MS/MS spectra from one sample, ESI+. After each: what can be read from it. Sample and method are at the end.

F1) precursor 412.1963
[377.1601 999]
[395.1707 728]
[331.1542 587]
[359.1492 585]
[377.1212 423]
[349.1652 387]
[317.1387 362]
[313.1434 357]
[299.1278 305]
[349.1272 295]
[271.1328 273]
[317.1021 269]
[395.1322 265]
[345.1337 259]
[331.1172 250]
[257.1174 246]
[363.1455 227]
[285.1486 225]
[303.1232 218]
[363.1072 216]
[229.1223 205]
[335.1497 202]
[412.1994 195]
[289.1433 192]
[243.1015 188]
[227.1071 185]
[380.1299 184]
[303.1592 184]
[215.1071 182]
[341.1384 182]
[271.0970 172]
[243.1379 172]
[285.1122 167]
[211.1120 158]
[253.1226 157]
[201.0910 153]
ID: Likely formula C20H26O8 ([M+NH4]+, ion C20H30NO8+). Estimated probability 0.99. Eluted at 5.4 min.
Fragment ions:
- 201.0910 C13H13O2+
- 211.1120 C15H15O+
- 215.1071 C14H15O2+
- 229.1223 C15H17O2+
- 243.1379 C16H19O2+
- 253.1226 C17H17O2+
- 285.1122 C17H17O4+
- 285.1486 C18H21O3+
- 299.1278 C18H19O4+
- 303.1232 C17H19O5+
- 303.1592 C18H23O4+
- 313.1434 C19H21O4+
- 317.1021 C17H17O6+
- 317.1387 C18H21O5+
- 331.1542 C19H23O5+
- 335.1497 C18H23O6+
- 341.1384 C20H21O5+
- 345.1337 C19H21O6+
- 349.1652 C19H25O6+
- 359.1492 C20H23O6+
- 363.1455 C19H23O7+
- 377.1601 C20H25O7+
- 395.1707 C20H27O8+
- 412.1994 precursor

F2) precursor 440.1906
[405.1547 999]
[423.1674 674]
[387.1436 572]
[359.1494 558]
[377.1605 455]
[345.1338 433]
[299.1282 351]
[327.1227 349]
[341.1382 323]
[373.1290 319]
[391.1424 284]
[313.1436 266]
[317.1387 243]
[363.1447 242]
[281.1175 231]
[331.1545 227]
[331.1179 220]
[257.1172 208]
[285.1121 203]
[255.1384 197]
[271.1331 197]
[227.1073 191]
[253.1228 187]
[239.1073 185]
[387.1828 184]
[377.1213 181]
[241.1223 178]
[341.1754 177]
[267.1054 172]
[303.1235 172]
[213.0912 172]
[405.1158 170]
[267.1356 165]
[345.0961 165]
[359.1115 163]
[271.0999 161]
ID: Likely formula C21H26O9 ([M+NH4]+, ion C21H30NO9+). Estimated probability 0.94. Eluted at 5.2 min.
Fragment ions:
- 213.0912 C14H13O2+
- 227.1073 C15H15O2+
- 239.1073 C16H15O2+
- 241.1223 C16H17O2+
- 255.1384 C17H19O2+
- 257.1172 C16H17O3+
- 271.1331 C17H19O3+
- 281.1175 C18H17O3+
- 299.1282 C18H19O4+
- 303.1235 C17H19O5+
- 313.1436 C19H21O4+
- 317.1387 C18H21O5+
- 327.1227 C19H19O5+
- 331.1179 C18H19O6+
- 331.1545 C19H23O5+
- 345.1338 C19H21O6+
- 359.1494 C20H23O6+
- 363.1447 C19H23O7+
- 373.1290 C20H21O7+
- 377.1605 C20H25O7+
- 405.1547 C21H25O8+
- 423.1674 C21H27O9+

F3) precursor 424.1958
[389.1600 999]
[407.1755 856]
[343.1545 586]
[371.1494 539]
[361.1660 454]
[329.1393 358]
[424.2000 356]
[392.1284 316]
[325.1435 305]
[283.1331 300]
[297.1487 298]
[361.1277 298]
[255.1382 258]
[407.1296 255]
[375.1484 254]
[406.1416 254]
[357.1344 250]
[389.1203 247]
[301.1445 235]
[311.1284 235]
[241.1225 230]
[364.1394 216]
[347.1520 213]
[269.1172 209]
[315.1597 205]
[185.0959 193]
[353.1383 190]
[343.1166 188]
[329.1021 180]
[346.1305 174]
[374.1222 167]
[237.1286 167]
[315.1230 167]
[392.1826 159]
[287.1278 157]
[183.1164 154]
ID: The ion is C21H30NO8+. Estimated probability 0.91. Eluted at 5.4 min.
Fragment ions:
- 185.0959 C13H13O+
- 241.1225 C16H17O2+
- 255.1382 C17H19O2+
- 283.1331 C18H19O3+
- 287.1278 C17H19O4+
- 297.1487 C19H21O3+
- 301.1445 C18H21O4+
- 311.1284 C19H19O4+
- 315.1230 C18H19O5+
- 315.1597 C19H23O4+
- 325.1435 C20H21O4+
- 329.1021 C18H17O6+
- 329.1393 C19H21O5+
- 343.1545 C20H23O5+
- 346.1305 C18H20NO6+
- 353.1383 C21H21O5+
- 357.1344 C20H21O6+
- 361.1660 C20H25O6+
- 364.1394 C18H22NO7+
- 371.1494 C21H23O6+
- 389.1600 C21H25O7+
- 424.2000 precursor

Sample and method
Source given for the study: environmental samples
MS platform: Q Exactive
Preparation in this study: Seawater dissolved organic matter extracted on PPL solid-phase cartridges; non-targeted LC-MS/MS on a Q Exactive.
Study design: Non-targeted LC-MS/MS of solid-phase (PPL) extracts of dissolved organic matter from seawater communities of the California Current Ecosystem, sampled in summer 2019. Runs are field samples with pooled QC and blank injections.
Extract: PPL solid-phase extraction
Setting: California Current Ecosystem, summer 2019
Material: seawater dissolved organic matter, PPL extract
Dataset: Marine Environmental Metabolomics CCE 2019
